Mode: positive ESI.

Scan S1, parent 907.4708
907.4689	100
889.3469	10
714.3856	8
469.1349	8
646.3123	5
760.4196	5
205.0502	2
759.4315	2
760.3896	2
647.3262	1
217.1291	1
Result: Not annotated. Retention time: 1076 s.

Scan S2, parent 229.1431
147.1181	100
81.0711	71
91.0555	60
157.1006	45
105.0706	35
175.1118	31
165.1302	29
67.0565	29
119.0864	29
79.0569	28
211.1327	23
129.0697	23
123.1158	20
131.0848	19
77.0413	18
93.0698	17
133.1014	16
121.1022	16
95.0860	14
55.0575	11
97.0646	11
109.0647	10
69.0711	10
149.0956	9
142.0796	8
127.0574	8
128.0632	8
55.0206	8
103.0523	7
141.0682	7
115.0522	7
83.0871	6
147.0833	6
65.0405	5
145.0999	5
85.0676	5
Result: Ion C12H21O4+, likely [M+H]+ of C12H20O4; structure open. Estimated probability 0.98. Retention time: 1063 s.
Peaks: m/z 211.1327 C12H19O3+ loss of H2O; m/z 175.1118 C12H15O+ loss of 3 H2O; m/z 157.1006 C12H13+ loss of H8O4; m/z 149.0956 C10H13O+ loss of C2H8O3; m/z 147.1181 C11H15+ loss of CH6O4; m/z 133.1014 C10H13+ loss of C2H8O4; m/z 131.0848 C10H11+ loss of C2H10O4; m/z 129.0697 C10H9+; m/z 121.1022 C9H13+; m/z 119.0864 C9H11+; m/z 109.0647 C7H9O+; m/z 105.0706 C8H9+; m/z 97.0646 C6H9O+; m/z 95.0860 C7H11+; m/z 93.0698 C7H9+; m/z 91.0555 C7H7+; m/z 81.0711 C6H9+; m/z 69.0711 C5H9+

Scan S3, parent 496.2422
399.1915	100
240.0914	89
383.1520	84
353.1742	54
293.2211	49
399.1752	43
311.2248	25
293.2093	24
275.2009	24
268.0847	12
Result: No annotation. Retention time: 1087 s.

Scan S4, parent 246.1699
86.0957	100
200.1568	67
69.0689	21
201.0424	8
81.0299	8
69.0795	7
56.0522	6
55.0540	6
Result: Composition C12H24NO4+; not identified further. Estimated probability 0.98. Retention time: 1088 s.
Peaks: m/z 86.0957 C5H12N+; m/z 69.0689 C5H9+; m/z 55.0540 C4H7+

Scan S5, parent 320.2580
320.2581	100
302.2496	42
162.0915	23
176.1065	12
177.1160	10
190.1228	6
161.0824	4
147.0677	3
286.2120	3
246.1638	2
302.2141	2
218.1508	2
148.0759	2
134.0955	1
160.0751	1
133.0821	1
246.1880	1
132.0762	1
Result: Ion C20H34NO2+, likely [M+H]+ of C20H33NO2; structure open. Estimated probability 0.96. Retention time: 1059 s.
Peaks: m/z 320.2581 precursor; m/z 302.2496 C20H32NO+ loss of H2O; m/z 190.1228 C12H16NO+; m/z 177.1160 C11H15NO+•; m/z 176.1065 C11H14NO+; m/z 162.0915 C10H12NO+

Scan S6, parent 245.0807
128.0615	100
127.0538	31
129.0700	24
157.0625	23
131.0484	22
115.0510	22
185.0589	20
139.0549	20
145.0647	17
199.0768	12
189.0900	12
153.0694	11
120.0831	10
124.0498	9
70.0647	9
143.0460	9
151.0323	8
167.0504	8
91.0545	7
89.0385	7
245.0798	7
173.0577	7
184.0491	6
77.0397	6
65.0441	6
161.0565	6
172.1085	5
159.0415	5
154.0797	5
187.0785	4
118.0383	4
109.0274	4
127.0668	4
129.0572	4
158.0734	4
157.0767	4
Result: Formula C14H12O4 ([M+H]+), rings plus double bonds: 9. No structure assigned. Retention time: 1073 s.
Peaks: m/z 245.0798 precursor; m/z 199.0768 C13H11O2+ loss of CH2O2; m/z 189.0900 C12H13O2+ loss of C2O2; m/z 185.0589 C12H9O2+ loss of C2H4O2; m/z 167.0504 C12H7O+ loss of C2H6O3; m/z 153.0694 C12H9+ loss of C2H4O4; m/z 145.0647 C10H9O+; m/z 139.0549 C11H7+; m/z 131.0484 C9H7O+; m/z 129.0700 C10H9+; m/z 128.0615 C10H8+•; m/z 127.0538 C10H7+; m/z 91.0545 C7H7+; m/z 89.0385 C7H5+; m/z 77.0397 C6H5+

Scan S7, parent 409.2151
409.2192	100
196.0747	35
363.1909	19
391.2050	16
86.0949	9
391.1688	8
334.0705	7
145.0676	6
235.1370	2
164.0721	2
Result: No annotation. Retention time: 1058 s.

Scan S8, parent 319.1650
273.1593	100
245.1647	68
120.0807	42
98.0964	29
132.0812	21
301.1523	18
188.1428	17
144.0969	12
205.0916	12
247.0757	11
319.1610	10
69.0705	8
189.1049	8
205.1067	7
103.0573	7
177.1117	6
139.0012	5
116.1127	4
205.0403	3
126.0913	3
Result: Ion C17H23N2O4+, likely [M+H]+ of C17H22N2O4; structure open. Estimated probability 0.95. Retention time: 1073 s.
Peaks: m/z 273.1593 C16H21N2O2+ loss of CH2O2; m/z 245.1647 C15H21N2O+ loss of C2H2O3; m/z 188.1428 C13H18N+; m/z 132.0812 C9H10N+; m/z 120.0807 C8H10N+; m/z 98.0964 C6H12N+; m/z 69.0705 C5H9+

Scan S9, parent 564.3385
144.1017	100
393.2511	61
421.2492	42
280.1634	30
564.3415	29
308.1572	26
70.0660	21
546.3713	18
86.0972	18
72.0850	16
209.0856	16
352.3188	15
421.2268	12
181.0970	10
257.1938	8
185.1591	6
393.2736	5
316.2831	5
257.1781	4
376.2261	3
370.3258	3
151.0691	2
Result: Ion C28H46N5O7+, likely [M+H]+ of C28H45N5O7; structure open. Estimated probability 0.91. Retention time: 1076 s.
Peaks: m/z 564.3415 precursor; m/z 421.2492 C26H33N2O3+; m/z 421.2268 C26H31NO4+•; m/z 393.2511 C20H33N4O4+; m/z 308.1572 C10H22N5O6+; m/z 181.0970 C9H13N2O2+; m/z 144.1017 C7H14NO2+; m/z 86.0972 C5H12N+; m/z 70.0660 C4H8N+

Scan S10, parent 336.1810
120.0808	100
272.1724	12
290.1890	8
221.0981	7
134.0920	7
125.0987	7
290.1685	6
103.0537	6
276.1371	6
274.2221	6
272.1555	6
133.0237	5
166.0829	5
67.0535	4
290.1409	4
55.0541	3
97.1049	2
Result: Ion C18H26NO5+, likely [M+H]+ of C18H25NO5; structure open. Likely class: Carboxylic acids and derivatives. Estimated probability 0.95. Retention time: 1079 s.
Peaks: m/z 290.1409 C16H20NO4+ loss of C2H6O; m/z 120.0808 C8H10N+; m/z 103.0537 C8H7+; m/z 67.0535 C5H7+
Candidates for C18H25NO5 [M+H]+, with the chance of each: 9-[[(1S)-1-carboxy-2-phenylethyl]amino]-9-oxononanoic acid, O=C(O)CCCCCCCC(=O)NC(Cc1ccccc1)C(=O)O (in silico): 0.17; not listed: 0.83

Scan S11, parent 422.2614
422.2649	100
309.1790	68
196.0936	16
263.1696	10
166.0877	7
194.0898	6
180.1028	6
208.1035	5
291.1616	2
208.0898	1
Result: Ion C20H37N3NaO5+, likely [M+Na]+ of C20H37N3O5; structure open. Estimated probability 0.94. Retention time: 1091 s.
Peaks: m/z 422.2649 precursor; m/z 309.1790 C14H26N2NaO4+; m/z 194.0898 C7H13N3NaO2+; m/z 180.1028 C10H14NO2+; m/z 166.0877 C9H12NO2+

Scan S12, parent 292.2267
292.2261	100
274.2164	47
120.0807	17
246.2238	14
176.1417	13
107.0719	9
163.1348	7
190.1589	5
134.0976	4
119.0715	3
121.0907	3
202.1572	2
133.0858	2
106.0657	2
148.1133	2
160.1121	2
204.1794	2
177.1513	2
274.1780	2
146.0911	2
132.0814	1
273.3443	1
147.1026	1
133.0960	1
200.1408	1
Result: Ion C18H30NO2+, likely [M+H]+ of C18H29NO2; structure open. Estimated probability 0.95. Retention time: 1063 s.
Peaks: m/z 292.2261 precursor; m/z 274.2164 C18H28NO+ loss of H2O; m/z 190.1589 C13H20N+; m/z 163.1348 C11H17N+•; m/z 134.0976 C9H12N+; m/z 120.0807 C8H10N+

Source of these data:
Source given for the study: vinegar
Acquired on: Agilent 5977B,  TripleTOF5600
This injection: material: commercial vinegar
Project: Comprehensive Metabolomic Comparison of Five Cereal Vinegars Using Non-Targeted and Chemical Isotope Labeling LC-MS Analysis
Keywords: GC-MS, LC-MS
Accession: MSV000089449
